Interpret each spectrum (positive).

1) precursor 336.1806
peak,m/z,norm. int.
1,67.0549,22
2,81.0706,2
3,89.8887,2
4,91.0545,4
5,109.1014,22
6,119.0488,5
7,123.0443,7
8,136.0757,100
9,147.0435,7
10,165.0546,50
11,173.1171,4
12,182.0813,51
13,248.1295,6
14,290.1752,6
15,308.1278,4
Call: C18H26NO5+; most likely C18H25NO5 as [M+H]+. No structure assigned. Class: Carboxylic acids and derivatives. Confidence 0.99. Eluted at 244 s.
Chance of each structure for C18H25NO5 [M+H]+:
- 0.19 3-(4-hydroxyphenyl)-2-(3-oxononanoylamino)propanoic acid, CCCCCCC(=O)CC(=O)NC(Cc1ccc(O)cc1)C(=O)O
- 0.09 CC(=O)CCCCCCC(=O)NC(Cc1ccc(O)cc1)C(=O)O (in silico)
- 0.72 not listed

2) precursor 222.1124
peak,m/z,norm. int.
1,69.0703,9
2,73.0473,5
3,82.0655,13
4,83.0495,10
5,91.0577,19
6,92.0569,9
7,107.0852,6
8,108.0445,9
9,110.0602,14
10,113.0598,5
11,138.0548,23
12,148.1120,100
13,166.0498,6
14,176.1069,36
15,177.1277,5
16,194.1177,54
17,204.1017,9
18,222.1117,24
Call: C12H16NO3+; most likely C12H15NO3 as [M+H]+. No structure assigned. Confidence 0.90. Eluted at 246 s.
Chance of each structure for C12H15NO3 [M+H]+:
- 0.20 CCC(C)C1C(=O)OCc2ccc(C=O)n21
- 0.12 CC(C)CC1C(=O)OCc2ccc(C=O)n21
- 0.03 Cc1ccc(C=O)n1C1C(=O)OC(C)C1C (in silico)
- 0.65 not listed

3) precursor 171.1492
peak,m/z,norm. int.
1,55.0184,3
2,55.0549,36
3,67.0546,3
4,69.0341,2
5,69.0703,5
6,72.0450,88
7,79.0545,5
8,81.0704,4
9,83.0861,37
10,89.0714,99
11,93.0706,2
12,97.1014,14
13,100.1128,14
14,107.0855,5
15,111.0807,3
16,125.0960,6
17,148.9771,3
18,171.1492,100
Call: C9H19N2O+; most likely C9H18N2O as [M+H]+. No structure assigned. Confidence 0.90. Eluted at 248 s.
Chance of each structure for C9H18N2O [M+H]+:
- 0.49 3-Cyclohexyl-1,1-dimethylurea, CN(C)C(=O)NC1CCCCC1
- 0.51 not listed

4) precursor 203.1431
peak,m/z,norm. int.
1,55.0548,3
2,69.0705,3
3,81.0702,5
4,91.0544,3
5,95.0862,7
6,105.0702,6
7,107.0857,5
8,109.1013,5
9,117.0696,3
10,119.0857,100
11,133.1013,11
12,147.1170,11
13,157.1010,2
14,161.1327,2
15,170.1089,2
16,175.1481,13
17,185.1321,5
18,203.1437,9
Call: Fragment formulas: 175.1481 C13H19+, 147.1170 C11H15+, 133.1013 C10H13+, 119.0857 C9H11+. Ion formula C14H19O+; adduct and structure open. Confidence 1.00. Eluted at 248 s.

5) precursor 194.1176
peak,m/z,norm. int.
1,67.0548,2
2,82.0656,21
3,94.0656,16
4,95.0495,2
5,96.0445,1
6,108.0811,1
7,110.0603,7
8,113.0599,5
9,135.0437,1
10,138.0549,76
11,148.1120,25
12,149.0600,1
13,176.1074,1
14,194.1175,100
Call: Ion formula C11H16NO2+; adduct and structure open. May be an in-source fragment. Confidence 1.00. Eluted at 249 s.

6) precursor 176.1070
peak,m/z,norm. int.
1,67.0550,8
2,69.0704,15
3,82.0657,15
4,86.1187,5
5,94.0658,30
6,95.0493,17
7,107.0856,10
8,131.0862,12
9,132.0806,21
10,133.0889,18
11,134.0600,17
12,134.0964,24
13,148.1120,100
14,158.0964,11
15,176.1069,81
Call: Assigned ions: 148.1120 C10H14N+, 134.0964 C9H12N+, 132.0806 C9H10N+, 94.0658 C6H8N+. Ion formula C11H14NO+; adduct and structure open. May be an in-source fragment. Confidence 0.99. Eluted at 250 s.

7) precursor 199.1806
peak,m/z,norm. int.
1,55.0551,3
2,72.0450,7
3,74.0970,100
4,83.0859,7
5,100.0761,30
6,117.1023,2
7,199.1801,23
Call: C11H23N2O+; most likely C11H22N2O as [M+H]+. No structure assigned. Confidence 0.96. Eluted at 250 s.
Chance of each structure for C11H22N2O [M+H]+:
- 0.20 3-cyclohexyl-1,1-diethylurea, CCN(CC)C(=O)NC1CCCCC1
- 0.80 not listed

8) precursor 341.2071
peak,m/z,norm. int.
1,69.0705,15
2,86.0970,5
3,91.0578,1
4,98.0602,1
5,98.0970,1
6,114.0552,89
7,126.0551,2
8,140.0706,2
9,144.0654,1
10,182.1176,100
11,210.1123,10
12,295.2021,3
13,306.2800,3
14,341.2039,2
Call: Main product ions: 182.1176 C10H16NO2+, 114.0552 C5H8NO2+, 69.0705 C5H9+. C17H29N2O5+; most likely C17H28N2O5 as [M+H]+. No structure assigned. Class: Carboxylic acids and derivatives. Confidence 0.90. Eluted at 251 s.

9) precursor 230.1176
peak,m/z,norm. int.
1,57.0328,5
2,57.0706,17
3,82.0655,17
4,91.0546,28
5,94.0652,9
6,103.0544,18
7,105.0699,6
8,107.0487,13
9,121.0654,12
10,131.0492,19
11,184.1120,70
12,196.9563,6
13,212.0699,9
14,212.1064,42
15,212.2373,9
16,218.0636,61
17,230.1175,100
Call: C14H16NO2+; most likely C14H15NO2 as [M+H]+. No structure assigned. Confidence 0.95. Eluted at 252 s.
Chance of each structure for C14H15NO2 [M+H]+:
- 0.29 2-(2-methylpyrrol-1-yl)-3-phenylpropanoic acid, Cc1cccn1C(Cc1ccccc1)C(=O)O
- 0.03 Cn1cccc1C(=O)C(O)Cc1ccccc1 (in silico)
- 0.68 not listed

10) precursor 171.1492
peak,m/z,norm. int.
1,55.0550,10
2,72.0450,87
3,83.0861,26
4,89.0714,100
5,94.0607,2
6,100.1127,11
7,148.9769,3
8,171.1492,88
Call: C9H19N2O+; most likely C9H18N2O as [M+H]+. No structure assigned. Confidence 0.90. Eluted at 253 s.
Chance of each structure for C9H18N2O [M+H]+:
- 0.28 3-Cyclohexyl-1,1-dimethylurea, CN(C)C(=O)NC1CCCCC1
- 0.72 not listed

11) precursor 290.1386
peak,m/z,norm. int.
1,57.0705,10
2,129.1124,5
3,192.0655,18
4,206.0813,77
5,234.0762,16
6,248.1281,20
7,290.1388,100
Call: Fragment formulas: 248.1281 C14H18NO3+, 234.0762 C12H12NO4+, 206.0813 C11H12NO3+, 192.0655 C10H10NO3+. C16H20NO4+; most likely C16H19NO4 as [M+H]+. No structure assigned. Confidence 0.88. Eluted at 253 s.

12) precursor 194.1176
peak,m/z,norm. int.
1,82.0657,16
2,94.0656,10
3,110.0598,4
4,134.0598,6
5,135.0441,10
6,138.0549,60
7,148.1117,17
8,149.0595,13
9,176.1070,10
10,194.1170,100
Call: Ion formula C11H16NO2+; adduct and structure open. May be an in-source fragment. Confidence 1.00. Eluted at 255 s.

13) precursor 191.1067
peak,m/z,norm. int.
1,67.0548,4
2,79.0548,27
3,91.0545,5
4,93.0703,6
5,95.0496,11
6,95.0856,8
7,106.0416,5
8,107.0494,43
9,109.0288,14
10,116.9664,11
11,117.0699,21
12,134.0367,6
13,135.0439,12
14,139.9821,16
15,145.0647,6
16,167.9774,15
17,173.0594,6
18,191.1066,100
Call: Ion formula C12H15O2+; adduct and structure open. Confidence 0.99. Eluted at 256 s.

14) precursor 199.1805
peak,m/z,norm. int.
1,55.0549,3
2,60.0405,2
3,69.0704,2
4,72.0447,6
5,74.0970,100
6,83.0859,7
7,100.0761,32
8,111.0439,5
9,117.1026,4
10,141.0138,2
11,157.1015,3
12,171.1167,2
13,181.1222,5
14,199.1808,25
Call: C11H23N2O+; most likely C11H22N2O as [M+H]+. No structure assigned. Class: Organic carbonic acids and derivatives. Confidence 0.95. Eluted at 256 s.
Chance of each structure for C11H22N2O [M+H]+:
- 0.20 3-cyclohexyl-1,1-diethylurea, CCN(CC)C(=O)NC1CCCCC1
- 0.80 not listed

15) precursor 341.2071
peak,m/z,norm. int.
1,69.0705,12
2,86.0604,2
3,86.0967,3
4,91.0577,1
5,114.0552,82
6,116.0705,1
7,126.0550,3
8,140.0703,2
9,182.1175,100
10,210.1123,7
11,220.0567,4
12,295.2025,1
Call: Fragment formulas: 210.1123 C11H16NO3+, 182.1175 C10H16NO2+, 114.0552 C5H8NO2+, 69.0705 C5H9+. C17H29N2O5+; most likely C17H28N2O5 as [M+H]+. No structure assigned. Confidence 0.90. Eluted at 257 s.

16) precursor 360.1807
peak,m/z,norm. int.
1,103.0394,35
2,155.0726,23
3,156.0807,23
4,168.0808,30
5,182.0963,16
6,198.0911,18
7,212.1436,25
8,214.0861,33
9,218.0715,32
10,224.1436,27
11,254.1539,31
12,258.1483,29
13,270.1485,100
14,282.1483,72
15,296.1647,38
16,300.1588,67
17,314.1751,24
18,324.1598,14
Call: C20H26NO5+; most likely C20H25NO5 as [M+H]+. No structure assigned. Confidence 0.98. Eluted at 257 s.

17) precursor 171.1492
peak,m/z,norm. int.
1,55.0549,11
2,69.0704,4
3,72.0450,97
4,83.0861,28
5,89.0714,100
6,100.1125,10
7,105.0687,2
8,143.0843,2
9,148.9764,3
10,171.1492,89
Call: C9H19N2O+; most likely C9H18N2O as [M+H]+. No structure assigned. Confidence 0.90. Eluted at 258 s.
Chance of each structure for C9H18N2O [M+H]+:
- 0.28 3-Cyclohexyl-1,1-dimethylurea, CN(C)C(=O)NC1CCCCC1
- 0.72 not listed

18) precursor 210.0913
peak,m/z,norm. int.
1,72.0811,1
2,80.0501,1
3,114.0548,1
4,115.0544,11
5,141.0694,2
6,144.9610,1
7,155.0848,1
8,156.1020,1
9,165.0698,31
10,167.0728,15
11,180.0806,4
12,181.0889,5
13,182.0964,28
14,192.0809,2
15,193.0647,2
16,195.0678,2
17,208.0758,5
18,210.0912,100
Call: Ion formula C14H12NO+; adduct and structure open. Confidence 1.00. Eluted at 258 s.

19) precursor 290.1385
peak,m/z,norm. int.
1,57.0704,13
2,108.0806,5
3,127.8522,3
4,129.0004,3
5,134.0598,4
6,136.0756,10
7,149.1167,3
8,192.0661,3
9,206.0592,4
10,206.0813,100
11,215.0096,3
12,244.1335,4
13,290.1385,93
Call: C16H20NO4+; most likely C16H19NO4 as [M+H]+. No structure assigned. Confidence 0.89. Eluted at 259 s.

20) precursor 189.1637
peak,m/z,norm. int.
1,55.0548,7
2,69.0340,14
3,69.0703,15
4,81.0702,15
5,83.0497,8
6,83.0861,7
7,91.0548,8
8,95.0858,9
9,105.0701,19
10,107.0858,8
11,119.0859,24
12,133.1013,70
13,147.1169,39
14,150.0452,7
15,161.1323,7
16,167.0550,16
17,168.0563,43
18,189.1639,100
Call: Ion formula C14H21+; adduct and structure open. Confidence 1.00. Eluted at 259 s.

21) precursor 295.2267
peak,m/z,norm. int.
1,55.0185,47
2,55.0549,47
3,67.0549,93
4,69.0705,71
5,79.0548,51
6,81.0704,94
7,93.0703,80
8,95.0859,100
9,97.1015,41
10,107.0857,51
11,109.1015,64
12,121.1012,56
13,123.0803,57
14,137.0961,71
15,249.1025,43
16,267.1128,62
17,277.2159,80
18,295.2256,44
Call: Ion formula C18H31O3+; adduct and structure open. Confidence 1.00. Eluted at 260 s.

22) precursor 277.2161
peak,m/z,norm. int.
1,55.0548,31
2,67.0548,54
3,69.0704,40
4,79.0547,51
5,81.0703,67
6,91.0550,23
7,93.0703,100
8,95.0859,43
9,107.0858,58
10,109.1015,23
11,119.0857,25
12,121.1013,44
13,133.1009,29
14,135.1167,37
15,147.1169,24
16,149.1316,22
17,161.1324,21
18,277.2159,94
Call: Ion formula C18H29O2+; adduct and structure open. Confidence 1.00. Eluted at 260 s.

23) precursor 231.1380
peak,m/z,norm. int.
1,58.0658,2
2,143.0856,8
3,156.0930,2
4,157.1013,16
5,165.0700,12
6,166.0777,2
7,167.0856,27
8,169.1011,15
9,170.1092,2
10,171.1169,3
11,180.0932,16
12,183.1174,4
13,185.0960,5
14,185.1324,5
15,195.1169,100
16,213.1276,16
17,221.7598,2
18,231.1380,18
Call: Ion formula C15H19O2+; adduct and structure open. Confidence 0.99. Eluted at 264 s.

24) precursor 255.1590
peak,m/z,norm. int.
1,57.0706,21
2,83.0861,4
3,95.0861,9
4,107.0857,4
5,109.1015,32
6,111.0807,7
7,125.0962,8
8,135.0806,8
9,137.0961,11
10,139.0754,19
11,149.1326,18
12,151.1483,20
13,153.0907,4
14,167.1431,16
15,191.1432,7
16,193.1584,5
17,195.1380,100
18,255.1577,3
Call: C14H23O4+; most likely C14H22O4 as [M+H]+. No structure assigned. Confidence 0.91. Eluted at 264 s.

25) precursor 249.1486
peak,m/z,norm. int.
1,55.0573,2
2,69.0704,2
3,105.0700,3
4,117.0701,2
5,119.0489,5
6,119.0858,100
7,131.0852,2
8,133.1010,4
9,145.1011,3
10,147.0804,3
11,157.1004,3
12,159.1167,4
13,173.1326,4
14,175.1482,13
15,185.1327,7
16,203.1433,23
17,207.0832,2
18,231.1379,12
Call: C15H21O3+; most likely C15H20O3 as [M+H]+. No structure assigned. Confidence 0.98. Eluted at 266 s.

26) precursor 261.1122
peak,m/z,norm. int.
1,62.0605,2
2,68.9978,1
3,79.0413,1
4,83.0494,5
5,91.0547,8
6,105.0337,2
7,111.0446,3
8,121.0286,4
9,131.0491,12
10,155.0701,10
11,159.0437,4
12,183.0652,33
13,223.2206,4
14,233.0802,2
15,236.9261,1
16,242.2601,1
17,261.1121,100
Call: Fragment formulas: 183.0652 C9H11O4+, 131.0491 C9H7O+. C15H17O4+; most likely C15H16O4 as [M+H]+. No structure assigned. Confidence 0.97. Eluted at 269 s.

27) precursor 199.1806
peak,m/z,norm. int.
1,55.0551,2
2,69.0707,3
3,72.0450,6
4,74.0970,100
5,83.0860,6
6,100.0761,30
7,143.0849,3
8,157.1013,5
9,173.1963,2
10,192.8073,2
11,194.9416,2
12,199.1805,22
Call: C11H23N2O+; most likely C11H22N2O as [M+H]+. No structure assigned. Confidence 0.96. Eluted at 269 s.
Chance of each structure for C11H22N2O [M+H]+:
- 0.20 3-cyclohexyl-1,1-diethylurea, CCN(CC)C(=O)NC1CCCCC1
- 0.80 not listed

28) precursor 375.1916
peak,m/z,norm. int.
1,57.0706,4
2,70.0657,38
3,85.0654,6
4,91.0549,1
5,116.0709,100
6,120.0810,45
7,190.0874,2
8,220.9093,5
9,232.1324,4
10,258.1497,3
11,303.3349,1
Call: Fragments: 120.0810 C8H10N+, 116.0709 C5H10NO2+, 85.0654 C5H9O+, 70.0657 C4H8N+. C20H27N2O5+; most likely C20H26N2O5 as [M+H]+. No structure assigned. Confidence 1.00. Eluted at 273 s.
Chance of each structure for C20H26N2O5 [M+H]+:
- 0.11 CC(C)CC(=O)C(=O)NC(Cc1ccccc1)C(=O)N1CCCC1C(=O)O (in silico)
- 0.08 CCC(C)C(=O)C(=O)NC(Cc1ccccc1)C(=O)N1CCCC1C(=O)O (in silico)
- 0.81 not listed

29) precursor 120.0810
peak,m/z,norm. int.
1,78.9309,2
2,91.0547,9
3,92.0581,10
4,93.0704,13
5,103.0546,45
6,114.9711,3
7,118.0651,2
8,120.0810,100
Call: Assigned ions: 103.0546 C8H7+, 93.0704 C7H9+. Ion formula C8H10N+; adduct and structure open. Confidence 1.00. Eluted at 274 s.

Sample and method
The study covers: Botrytis cinerea, Bacillus subtilis
Instrument: Q Exactive HF
Sample: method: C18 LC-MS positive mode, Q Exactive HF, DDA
Title: Botrytis-Bacillus - Interaction
MassIVE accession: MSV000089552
